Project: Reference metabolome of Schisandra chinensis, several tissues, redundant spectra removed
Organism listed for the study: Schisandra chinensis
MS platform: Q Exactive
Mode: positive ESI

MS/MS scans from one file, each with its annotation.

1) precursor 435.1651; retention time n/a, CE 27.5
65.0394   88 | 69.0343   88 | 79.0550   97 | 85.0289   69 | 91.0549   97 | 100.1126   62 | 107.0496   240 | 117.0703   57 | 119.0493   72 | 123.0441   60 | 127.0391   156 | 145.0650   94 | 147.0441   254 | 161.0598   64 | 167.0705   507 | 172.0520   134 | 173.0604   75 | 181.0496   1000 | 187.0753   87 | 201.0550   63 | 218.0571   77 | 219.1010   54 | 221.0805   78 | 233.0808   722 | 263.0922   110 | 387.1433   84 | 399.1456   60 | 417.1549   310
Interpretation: Fragment formulas: 417.1549 C22H25O8+, 233.0808 C13H13O4+, 181.0496 C9H9O4+, 167.0705 C9H11O3+, 147.0441 C9H7O2+, 107.0496 C7H7O+. Likely formula C22H26O9 ([M+H]+, ion C22H27O9+). Likely class: Furanoid lignans. Estimated probability 0.98.
Possible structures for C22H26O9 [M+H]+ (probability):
  Ciwujiatone, COc1cc(C(=O)C2COC(c3cc(OC)c(O)c(OC)c3)C2CO)cc(OC)c1O, p=0.45
  not listed, p=0.55

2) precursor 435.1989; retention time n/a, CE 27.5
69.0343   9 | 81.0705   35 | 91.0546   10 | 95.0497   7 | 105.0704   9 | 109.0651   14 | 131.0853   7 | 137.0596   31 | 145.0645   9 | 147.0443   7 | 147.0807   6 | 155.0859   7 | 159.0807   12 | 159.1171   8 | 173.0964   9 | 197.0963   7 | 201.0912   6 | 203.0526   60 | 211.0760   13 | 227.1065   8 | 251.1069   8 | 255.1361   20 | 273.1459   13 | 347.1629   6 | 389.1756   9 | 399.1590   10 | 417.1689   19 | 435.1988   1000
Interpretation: Likely formula C21H32O8 ([M+Na]+, ion C21H32NaO8+). Estimated probability 0.98.

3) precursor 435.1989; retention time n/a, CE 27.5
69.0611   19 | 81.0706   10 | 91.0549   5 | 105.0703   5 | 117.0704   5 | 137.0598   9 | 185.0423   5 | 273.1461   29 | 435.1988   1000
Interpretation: Fragment formulas: 273.1461 C15H22NaO3+, 81.0706 C6H9+. Likely formula C21H32O8 ([M+Na]+, ion C21H32NaO8+). Estimated probability 0.97.

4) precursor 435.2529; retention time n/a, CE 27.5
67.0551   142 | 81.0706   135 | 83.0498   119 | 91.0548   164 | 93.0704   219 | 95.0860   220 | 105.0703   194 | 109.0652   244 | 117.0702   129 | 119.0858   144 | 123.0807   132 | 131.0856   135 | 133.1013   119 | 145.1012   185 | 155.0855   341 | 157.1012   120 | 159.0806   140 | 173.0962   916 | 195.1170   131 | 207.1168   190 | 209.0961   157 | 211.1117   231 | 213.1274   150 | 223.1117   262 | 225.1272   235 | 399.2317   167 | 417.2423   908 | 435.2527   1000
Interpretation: Composition C28H35O4+; not identified further. Estimated probability 0.98.

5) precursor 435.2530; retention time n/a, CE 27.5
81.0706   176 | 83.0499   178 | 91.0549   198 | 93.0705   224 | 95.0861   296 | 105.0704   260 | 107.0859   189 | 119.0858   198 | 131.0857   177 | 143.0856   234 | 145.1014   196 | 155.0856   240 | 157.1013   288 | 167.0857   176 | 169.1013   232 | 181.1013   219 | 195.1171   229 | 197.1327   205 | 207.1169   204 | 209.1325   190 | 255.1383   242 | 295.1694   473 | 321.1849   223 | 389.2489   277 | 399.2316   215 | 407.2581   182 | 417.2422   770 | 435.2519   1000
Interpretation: Fragment formulas: 417.2422 C28H33O3+, 295.1694 C20H23O2+. Composition C28H35O4+; not identified further. Estimated probability 0.99.

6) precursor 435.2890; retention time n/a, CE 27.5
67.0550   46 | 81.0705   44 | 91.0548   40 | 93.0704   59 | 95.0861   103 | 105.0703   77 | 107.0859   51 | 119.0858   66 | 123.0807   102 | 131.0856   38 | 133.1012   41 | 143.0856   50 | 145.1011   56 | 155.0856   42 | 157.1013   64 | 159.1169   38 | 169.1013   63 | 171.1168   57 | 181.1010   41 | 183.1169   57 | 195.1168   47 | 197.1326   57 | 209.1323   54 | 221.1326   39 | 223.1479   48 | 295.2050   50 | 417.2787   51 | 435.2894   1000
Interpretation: Tentative composition C29H39O3+. Likely class: Steroids and steroid derivatives. Estimated probability 0.89.
Possible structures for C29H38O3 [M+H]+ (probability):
  CC(CCc1ccccc1)C1CCC2C3C(=O)CC4CC(=O)CCC4(C)C3CC(=O)C12C, p=0.19
  not listed, p=0.81

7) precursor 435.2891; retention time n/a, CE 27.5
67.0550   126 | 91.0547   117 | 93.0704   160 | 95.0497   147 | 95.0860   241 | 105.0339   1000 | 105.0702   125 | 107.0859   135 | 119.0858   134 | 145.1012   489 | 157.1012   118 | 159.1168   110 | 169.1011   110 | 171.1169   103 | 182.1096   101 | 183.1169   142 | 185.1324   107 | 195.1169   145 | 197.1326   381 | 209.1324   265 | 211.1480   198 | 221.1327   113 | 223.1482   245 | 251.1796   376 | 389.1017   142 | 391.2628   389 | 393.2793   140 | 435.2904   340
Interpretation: Assigned ions: 391.2628 C27H35O2+, 251.1796 C19H23+, 209.1324 C16H17+, 197.1326 C15H17+, 145.1012 C11H13+, 105.0339 C7H5O+. Tentative composition C29H39O3+. Estimated probability 0.84.

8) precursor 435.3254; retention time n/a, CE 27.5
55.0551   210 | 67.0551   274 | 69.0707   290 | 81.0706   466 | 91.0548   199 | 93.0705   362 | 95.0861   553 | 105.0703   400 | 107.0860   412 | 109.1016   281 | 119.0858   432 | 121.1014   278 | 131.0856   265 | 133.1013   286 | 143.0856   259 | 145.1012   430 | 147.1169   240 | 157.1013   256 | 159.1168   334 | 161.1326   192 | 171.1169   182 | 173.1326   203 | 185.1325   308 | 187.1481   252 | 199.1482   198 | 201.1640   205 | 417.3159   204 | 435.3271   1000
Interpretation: Peaks explained: 145.1012 C11H13+, 119.0858 C9H11+, 95.0861 C7H11+, 81.0706 C6H9+. Composition C30H43O2+; not identified further. Likely class: Prenol lipids. Estimated probability 1.00.

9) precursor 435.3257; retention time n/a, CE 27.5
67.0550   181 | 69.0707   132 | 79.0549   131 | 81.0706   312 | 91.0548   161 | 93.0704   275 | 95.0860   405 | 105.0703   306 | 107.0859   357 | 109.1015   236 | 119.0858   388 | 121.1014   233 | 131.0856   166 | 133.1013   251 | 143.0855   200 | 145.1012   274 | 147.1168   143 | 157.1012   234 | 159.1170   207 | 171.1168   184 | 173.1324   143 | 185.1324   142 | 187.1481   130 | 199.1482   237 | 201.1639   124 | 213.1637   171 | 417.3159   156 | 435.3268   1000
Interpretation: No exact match. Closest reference: enoxolone, CC1(C(=O)O)CCC2(C)CCC3(C)C(=CC(=O)C4C5(C)CCC(O)C(C)(C)C5CCC43C)C2C1 ([M+H-H2O]+ 453.3363), shifted by -18.0106 (-H2O). Ion formula C30H43O2+. The link is tentative.

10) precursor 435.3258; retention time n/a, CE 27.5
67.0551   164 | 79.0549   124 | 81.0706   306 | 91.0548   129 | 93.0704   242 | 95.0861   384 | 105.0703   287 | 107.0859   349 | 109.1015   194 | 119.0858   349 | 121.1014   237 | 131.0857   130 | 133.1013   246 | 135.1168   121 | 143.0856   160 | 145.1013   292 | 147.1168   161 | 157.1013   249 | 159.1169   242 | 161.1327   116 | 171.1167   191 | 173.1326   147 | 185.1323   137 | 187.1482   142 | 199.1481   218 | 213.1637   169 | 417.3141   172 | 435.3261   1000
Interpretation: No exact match. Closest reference: enoxolone, CC1(C(=O)O)CCC2(C)CCC3(C)C(=CC(=O)C4C5(C)CCC(O)C(C)(C)C5CCC43C)C2C1 ([M+H-H2O]+ 453.3363), shifted by -18.0106 (-H2O). Ion formula C30H43O2+. The scaffold is a hypothesis.

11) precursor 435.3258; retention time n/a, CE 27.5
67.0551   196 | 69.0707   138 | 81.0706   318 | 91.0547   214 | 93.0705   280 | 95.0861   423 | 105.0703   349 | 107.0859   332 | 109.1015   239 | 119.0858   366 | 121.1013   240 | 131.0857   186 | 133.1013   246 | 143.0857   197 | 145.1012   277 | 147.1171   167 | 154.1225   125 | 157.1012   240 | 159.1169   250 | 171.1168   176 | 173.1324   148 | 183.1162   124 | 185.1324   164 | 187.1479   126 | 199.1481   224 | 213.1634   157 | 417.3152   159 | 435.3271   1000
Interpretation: Composition C30H43O2+; not identified further. Likely class: Prenol lipids. Estimated probability 1.00.

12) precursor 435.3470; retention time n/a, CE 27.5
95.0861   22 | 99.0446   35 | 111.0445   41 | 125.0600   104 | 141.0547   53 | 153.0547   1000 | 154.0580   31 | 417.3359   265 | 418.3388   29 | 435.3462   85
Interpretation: Peaks explained: 417.3359 C27H45O3+, 153.0547 C8H9O3+. Composition C27H47O4+; not identified further. Estimated probability 1.00.

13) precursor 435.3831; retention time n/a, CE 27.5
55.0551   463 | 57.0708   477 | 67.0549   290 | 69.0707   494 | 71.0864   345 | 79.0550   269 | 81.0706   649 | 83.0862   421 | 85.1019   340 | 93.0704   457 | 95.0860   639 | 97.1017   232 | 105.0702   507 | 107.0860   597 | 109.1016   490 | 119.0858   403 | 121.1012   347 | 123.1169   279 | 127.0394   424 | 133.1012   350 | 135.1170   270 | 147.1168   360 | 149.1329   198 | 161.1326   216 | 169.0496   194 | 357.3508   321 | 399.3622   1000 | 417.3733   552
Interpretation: Assigned ions: 399.3622 C28H47O+, 95.0860 C7H11+, 81.0706 C6H9+. Composition C28H51O3+; not identified further. Estimated probability 0.98.

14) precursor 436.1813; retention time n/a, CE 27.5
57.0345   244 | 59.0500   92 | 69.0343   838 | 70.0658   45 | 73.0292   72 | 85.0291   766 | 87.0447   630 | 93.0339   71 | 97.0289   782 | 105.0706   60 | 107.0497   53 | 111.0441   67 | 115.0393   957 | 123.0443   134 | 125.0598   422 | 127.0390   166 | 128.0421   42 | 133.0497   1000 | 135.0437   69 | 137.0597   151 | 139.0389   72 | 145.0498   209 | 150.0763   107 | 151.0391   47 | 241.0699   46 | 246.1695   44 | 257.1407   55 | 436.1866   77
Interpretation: Main product ions: 133.0497 C5H9O4+, 115.0393 C5H7O3+. Likely formula C18H26O11 ([M+NH4]+, ion C18H30NO11+). Estimated probability 0.94.

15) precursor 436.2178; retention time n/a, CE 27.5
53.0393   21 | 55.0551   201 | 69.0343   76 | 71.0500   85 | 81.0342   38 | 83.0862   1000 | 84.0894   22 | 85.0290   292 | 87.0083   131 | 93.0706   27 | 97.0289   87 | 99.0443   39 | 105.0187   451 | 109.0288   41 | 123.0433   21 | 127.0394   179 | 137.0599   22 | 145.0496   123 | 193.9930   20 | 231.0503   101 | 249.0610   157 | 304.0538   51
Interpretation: Likely formula C19H30O10 ([M+NH4]+, ion C19H34NO10+). Estimated probability 0.98.
Possible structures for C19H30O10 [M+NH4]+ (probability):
  CC(C)C1=C(OC2OC(COC(=O)CC(=O)O)C(O)C(O)C2O)CC(C)(O)CC1, p=0.15
  CC(C)C1=CC(OC2OC(COC(=O)CC(=O)O)C(O)C(O)C2O)C(C)(O)CC1, p=0.15
  not listed, p=0.70

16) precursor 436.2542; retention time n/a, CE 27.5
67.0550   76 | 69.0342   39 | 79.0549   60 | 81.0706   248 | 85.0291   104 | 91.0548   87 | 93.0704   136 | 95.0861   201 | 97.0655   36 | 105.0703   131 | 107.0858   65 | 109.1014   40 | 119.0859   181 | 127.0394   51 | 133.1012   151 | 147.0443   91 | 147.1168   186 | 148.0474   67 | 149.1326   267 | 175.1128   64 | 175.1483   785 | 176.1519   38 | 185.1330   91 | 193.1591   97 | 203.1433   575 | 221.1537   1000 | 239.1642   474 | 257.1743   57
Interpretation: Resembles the [M+NH4]+ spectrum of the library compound (CC1=C(COC2OC(CO)C(O)C(O)C2O)C(C(CO)C(=O)O)CC1, m/z 380.1915); the precursor differs by +C4H8. Ion C20H38NO9+, neutral C20H34O9. Treat the relationship as a lead only.

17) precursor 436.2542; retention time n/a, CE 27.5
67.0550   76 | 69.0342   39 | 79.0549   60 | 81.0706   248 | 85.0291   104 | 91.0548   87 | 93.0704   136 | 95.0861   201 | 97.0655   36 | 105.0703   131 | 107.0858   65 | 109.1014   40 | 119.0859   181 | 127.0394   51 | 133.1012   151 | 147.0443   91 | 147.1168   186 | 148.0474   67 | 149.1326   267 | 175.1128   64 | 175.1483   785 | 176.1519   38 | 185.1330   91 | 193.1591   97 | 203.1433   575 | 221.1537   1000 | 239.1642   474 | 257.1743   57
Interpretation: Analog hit: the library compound | CC1=C(COC2OC(CO)C(O)C(O)C2O)C(C(CO)C(=O)O)CC1 | [M+NH4]+ | delta +56.0626 | +C4H8. So [M+NH4]+ of C20H34O9. Treat the relationship as a lead only.

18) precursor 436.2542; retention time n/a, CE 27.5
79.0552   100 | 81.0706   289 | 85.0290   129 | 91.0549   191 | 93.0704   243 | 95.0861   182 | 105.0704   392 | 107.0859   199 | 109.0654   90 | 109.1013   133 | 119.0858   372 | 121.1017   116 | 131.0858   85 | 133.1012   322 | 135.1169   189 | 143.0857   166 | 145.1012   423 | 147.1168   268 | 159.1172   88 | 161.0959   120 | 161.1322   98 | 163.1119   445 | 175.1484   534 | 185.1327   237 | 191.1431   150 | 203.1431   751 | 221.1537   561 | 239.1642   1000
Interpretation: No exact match. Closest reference: Atractyloside A, CC(C)(OC1OC(CO)C(O)C(O)C1O)C1CCC(O)(CO)C2CC(=O)C(C)(O)C2C1 ([M+NH4]+ 466.2647), shifted by -30.0106 (-CH2O). So [M+NH4]+ of C20H34O9. The scaffold is a hypothesis.

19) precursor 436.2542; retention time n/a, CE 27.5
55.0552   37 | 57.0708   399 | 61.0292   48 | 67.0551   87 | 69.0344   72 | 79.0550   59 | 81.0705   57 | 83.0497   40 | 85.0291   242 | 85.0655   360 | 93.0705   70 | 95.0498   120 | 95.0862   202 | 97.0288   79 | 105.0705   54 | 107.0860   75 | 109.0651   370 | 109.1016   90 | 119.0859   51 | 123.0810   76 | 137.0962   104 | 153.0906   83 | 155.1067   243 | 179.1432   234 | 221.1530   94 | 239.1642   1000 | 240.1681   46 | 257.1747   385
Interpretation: Likely formula C20H34O9 ([M+NH4]+, ion C20H38NO9+). Estimated probability 0.99.

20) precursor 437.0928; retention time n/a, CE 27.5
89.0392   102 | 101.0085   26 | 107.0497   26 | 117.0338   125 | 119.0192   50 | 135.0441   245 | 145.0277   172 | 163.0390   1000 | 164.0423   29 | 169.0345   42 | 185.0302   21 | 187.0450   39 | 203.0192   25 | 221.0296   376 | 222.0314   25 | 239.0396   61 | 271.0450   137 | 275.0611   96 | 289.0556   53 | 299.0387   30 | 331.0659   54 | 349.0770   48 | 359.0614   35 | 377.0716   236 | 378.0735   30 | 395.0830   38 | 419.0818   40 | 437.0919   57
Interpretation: Fragment formulas: 221.0296 C7H9O8+, 163.0390 C9H7O3+, 135.0441 C8H7O2+. Ion C16H21O14+; neutral C16H20O14, RDBE 7; structure open.
